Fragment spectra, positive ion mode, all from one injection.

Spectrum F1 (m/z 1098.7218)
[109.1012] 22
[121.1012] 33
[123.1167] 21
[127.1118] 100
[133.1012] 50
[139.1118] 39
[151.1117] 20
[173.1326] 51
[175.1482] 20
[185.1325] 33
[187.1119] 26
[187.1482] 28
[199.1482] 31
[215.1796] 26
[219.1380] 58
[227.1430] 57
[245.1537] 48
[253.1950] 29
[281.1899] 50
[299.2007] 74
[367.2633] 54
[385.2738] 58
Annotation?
Composition C66H100NO12+; not identified further. Another ion of the same compound would help confirm this. Elutes at 7.7 min.
Peaks:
m/z 385.2738 C25H37O3+
m/z 367.2633 C25H35O2+
m/z 299.2007 C20H27O2+
m/z 281.1899 C20H25O+
m/z 253.1950 C19H25+
m/z 245.1537 C16H21O2+
m/z 227.1430 C16H19O+
m/z 219.1380 C14H19O2+
m/z 215.1796 C16H23+
m/z 199.1482 C15H19+
m/z 187.1482 C14H19+
m/z 187.1119 C13H15O+
m/z 185.1325 C14H17+
m/z 175.1482 C13H19+
m/z 173.1326 C13H17+
m/z 151.1117 C10H15O+
m/z 139.1118 C9H15O+
m/z 133.1012 C10H13+
m/z 127.1118 C8H15O+
m/z 123.1167 C9H15+
m/z 121.1012 C9H13+
m/z 109.1012 C8H13+

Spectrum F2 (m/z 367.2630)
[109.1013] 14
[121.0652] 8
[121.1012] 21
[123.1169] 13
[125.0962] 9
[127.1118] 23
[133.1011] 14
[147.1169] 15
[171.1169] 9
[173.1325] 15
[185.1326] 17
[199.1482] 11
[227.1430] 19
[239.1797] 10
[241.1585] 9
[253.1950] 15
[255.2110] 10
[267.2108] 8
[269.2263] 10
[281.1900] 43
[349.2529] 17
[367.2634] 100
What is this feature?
Composition C25H35O2+; not identified further. Elutes at 7.7 min.
Peaks:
m/z 367.2634 C25H35O2+ (precursor)
m/z 349.2529 C25H33O+ (loss of H2O)
m/z 281.1900 C20H25O+ (loss of C5H10O)
m/z 269.2263 C20H29+ (loss of C5H6O2)
m/z 267.2108 C20H27+ (loss of C5H8O2)
m/z 255.2110 C19H27+ (loss of C6H8O2)
m/z 253.1950 C19H25+ (loss of C6H10O2)
m/z 241.1585 C17H21O+ (loss of C8H14O)
m/z 239.1797 C18H23+ (loss of C7H12O2)
m/z 227.1430 C16H19O+ (loss of C9H16O)
m/z 199.1482 C15H19+ (loss of C10H16O2)
m/z 185.1326 C14H17+ (loss of C11H18O2)
m/z 173.1325 C13H17+ (loss of C12H18O2)
m/z 171.1169 C13H15+ (loss of C12H20O2)
m/z 147.1169 C11H15+
m/z 133.1011 C10H13+
m/z 127.1118 C8H15O+
m/z 125.0962 C8H13O+
m/z 123.1169 C9H15+
m/z 121.1012 C9H13+
m/z 121.0652 C8H9O+
m/z 109.1013 C8H13+

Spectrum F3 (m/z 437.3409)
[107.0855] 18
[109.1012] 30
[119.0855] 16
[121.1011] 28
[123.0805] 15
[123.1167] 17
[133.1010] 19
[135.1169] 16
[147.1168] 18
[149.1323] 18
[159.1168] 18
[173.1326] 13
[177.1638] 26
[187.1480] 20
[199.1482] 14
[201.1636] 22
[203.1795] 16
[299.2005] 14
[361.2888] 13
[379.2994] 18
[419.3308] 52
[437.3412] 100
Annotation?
Composition C30H45O2+; not identified further. Possibly formed in the source. Elutes at 7.8 min.
Peaks:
m/z 437.3412 C30H45O2+ (precursor)
m/z 419.3308 C30H43O+ (loss of H2O)
m/z 379.2994 C27H39O+ (loss of C3H6O)
m/z 361.2888 C27H37+ (loss of C3H8O2)
m/z 299.2005 C20H27O2+ (loss of C10H18)
m/z 203.1795 C15H23+
m/z 201.1636 C15H21+
m/z 199.1482 C15H19+
m/z 187.1480 C14H19+
m/z 177.1638 C13H21+
m/z 173.1326 C13H17+
m/z 159.1168 C12H15+
m/z 149.1323 C11H17+
m/z 147.1168 C11H15+
m/z 135.1169 C10H15+
m/z 133.1010 C10H13+
m/z 123.1167 C9H15+
m/z 121.1011 C9H13+
m/z 119.0855 C9H11+
m/z 109.1012 C8H13+
m/z 107.0855 C8H11+

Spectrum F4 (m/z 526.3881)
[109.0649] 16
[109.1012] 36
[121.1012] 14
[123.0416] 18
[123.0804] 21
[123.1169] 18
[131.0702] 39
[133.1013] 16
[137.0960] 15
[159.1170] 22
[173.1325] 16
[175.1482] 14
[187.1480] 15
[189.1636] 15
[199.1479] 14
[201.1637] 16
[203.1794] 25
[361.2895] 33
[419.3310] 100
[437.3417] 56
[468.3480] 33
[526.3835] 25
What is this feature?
Ion formula probably C33H52NO4+. Elutes at 7.8 min.
Peaks:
m/z 526.3835 C33H52NO4+ (precursor)
m/z 468.3480 C30H46NO3+ (loss of C3H6O)
m/z 437.3417 C30H45O2+ (loss of C3H7NO2)
m/z 419.3310 C30H43O+ (loss of C3H9NO3)
m/z 361.2895 C27H37+ (loss of C6H15NO4)
m/z 203.1794 C15H23+
m/z 201.1637 C15H21+
m/z 199.1479 C15H19+
m/z 189.1636 C14H21+
m/z 187.1480 C14H19+
m/z 175.1482 C13H19+
m/z 173.1325 C13H17+
m/z 159.1170 C12H15+
m/z 137.0960 C9H13O+
m/z 133.1013 C10H13+
m/z 131.0702 C6H11O3+
m/z 123.1169 C9H15+
m/z 121.1012 C9H13+
m/z 109.1012 C8H13+
m/z 109.0649 C7H9O+

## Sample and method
Species: Streptomyces sp.
Mass spectrometer: Q Exactive
Study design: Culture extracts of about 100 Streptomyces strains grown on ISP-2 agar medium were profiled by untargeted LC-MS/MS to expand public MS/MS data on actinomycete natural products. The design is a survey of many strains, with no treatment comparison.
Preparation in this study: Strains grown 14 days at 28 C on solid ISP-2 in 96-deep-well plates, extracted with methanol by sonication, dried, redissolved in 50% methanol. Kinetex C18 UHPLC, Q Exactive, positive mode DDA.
Medium: ISP-2 agar
Method: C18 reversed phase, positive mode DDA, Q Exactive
Material: culture extract
Extract: methanol
Time: 14 days
Project: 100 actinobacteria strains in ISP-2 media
Keywords: Streptomyces, Natural Products, Actinobacteria
